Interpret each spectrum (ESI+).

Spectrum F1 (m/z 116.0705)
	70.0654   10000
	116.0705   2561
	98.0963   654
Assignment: Ion formula C5H10NO2+; adduct and structure open. May be an in-source fragment. Eluted at 16 s.
Assigned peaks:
  116.0705 C5H10NO2+ (precursor)
  70.0654 C4H8N+ loss of CH2O2

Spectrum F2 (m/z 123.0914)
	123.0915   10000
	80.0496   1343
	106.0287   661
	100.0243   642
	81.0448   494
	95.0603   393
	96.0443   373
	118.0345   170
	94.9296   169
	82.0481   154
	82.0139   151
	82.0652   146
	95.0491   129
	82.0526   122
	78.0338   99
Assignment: C7H11N2+; most likely C7H10N2 as [M+H]+. No structure assigned. Eluted at 17 s.
Assigned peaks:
  123.0915 C7H11N2+ (precursor)
  95.0603 C5H7N2+ loss of C2H4
  82.0652 C5H8N+ loss of C2H3N
  81.0448 C4H5N2+ loss of C3H6
  80.0496 C5H6N+ loss of C2H5N
  78.0338 C5H4N+ loss of C2H7N

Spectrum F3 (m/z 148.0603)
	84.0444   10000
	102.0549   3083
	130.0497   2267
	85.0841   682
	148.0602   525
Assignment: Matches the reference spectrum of glutamic acid. Formula C5H9NO4, ion [M+H]+, structure NC(CCC(=O)O)C(=O)O. Class: Carboxylic acids and derivatives. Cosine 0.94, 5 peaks. Eluted at 20 s.
Assigned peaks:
  148.0602 C5H10NO4+ (precursor)
  130.0497 C5H8NO3+ loss of H2O
  102.0549 C4H8NO2+ loss of CH2O2
  84.0444 C4H6NO+ loss of CH2O2 + H2O

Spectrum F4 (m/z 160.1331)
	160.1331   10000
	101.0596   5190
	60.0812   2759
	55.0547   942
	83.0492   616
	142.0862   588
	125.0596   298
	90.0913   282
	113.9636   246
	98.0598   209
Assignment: Ion formula C8H18NO2+; adduct and structure open. Eluted at 20 s.
Assigned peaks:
  160.1331 C8H18NO2+ (precursor)
  101.0596 C5H9O2+ loss of C3H9N
  98.0598 C5H8NO+ loss of C3H10O
  90.0913 C4H12NO+ loss of C4H6O
  83.0492 C5H7O+ loss of C3H11NO
  60.0812 C3H10N+ loss of C5H8O2
  55.0547 C4H7+ loss of C4H11NO2

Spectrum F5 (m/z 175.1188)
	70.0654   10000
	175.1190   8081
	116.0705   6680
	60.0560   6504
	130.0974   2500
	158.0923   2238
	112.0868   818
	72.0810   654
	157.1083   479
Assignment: [M+H]+ of Arginine (C6H14N4O2); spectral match. N=C(N)NCCCC(N)C(=O)O No standard was run, so an isomer is possible. Eluted at 20 s.
Assigned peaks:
  175.1190 C6H15N4O2+ (precursor)
  158.0923 C6H12N3O2+ loss of NH3
  157.1083 C6H13N4O+ loss of H2O
  130.0974 C5H12N3O+ loss of CH3NO
  116.0705 C5H10NO2+ (*CCCC(N)C(=O)O)
  112.0868 C5H10N3+ loss of CH5NO2
  72.0810 C4H10N+ loss of C2H5N3O2
  70.0654 C4H8N+ loss of C2H7N3O2

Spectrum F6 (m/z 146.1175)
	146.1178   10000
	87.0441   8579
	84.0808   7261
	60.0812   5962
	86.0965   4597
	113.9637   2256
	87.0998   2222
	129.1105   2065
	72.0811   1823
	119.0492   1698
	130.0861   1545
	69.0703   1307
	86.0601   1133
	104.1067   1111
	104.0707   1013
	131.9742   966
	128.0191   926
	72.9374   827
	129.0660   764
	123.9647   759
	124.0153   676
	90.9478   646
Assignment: Ion formula C7H16NO2+; adduct and structure open. Eluted at 23 s.
Assigned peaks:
  146.1178 C7H16NO2+ (precursor)
  130.0861 C6H12NO2+ loss of CH4
  104.1067 C5H14NO+ loss of C2H2O
  104.0707 C4H10NO2+ loss of C3H6
  87.0441 C4H7O2+ loss of C3H9N
  86.0965 C5H12N+ loss of C2H4O2
  86.0601 C4H8NO+ loss of C3H8O
  84.0808 C5H10N+ loss of C2H6O2
  72.0811 C4H10N+ loss of C3H6O2
  69.0703 C5H9+ loss of C2H7NO2
  60.0812 C3H10N+ loss of C4H6O2

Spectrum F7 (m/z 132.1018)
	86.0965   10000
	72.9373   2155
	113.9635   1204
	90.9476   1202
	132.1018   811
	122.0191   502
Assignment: C6H14NO2+; most likely C6H13NO2 as [M+H]+. No structure assigned. Likely class: Carboxylic acids and derivatives. Eluted at 24 s.
Assigned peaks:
  132.1018 C6H14NO2+ (precursor)
  86.0965 C5H12N+ loss of CH2O2
Possible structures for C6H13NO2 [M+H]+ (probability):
  Leucine, CC(C)CC(N)C(=O)O, p=0.23
  Isoleucine, CCC(C)C(N)C(=O)O, p=0.12
  Norleucine, CCCCC(N)C(=O)O, p=0.05
  something else, p=0.60

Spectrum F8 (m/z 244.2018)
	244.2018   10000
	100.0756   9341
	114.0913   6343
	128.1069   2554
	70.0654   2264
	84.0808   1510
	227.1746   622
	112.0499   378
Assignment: Ion formula C12H26N3O2+; adduct and structure open. Likely class: Carboxylic acids and derivatives. Eluted at 26 s.
Assigned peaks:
  244.2018 C12H26N3O2+ (precursor)
  227.1746 C12H23N2O2+ loss of NH3
  128.1069 C7H14NO+ loss of C5H12N2O
  114.0913 C6H12NO+ loss of C6H14N2O
  112.0499 C4H6N3O+ loss of C8H20O
  100.0756 C5H10NO+ loss of C7H16N2O
  84.0808 C5H10N+ loss of C7H16N2O2
  70.0654 C4H8N+ loss of C8H18N2O2

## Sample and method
Source given for the study: environmental samples
MS platform: Q Exactive
Method: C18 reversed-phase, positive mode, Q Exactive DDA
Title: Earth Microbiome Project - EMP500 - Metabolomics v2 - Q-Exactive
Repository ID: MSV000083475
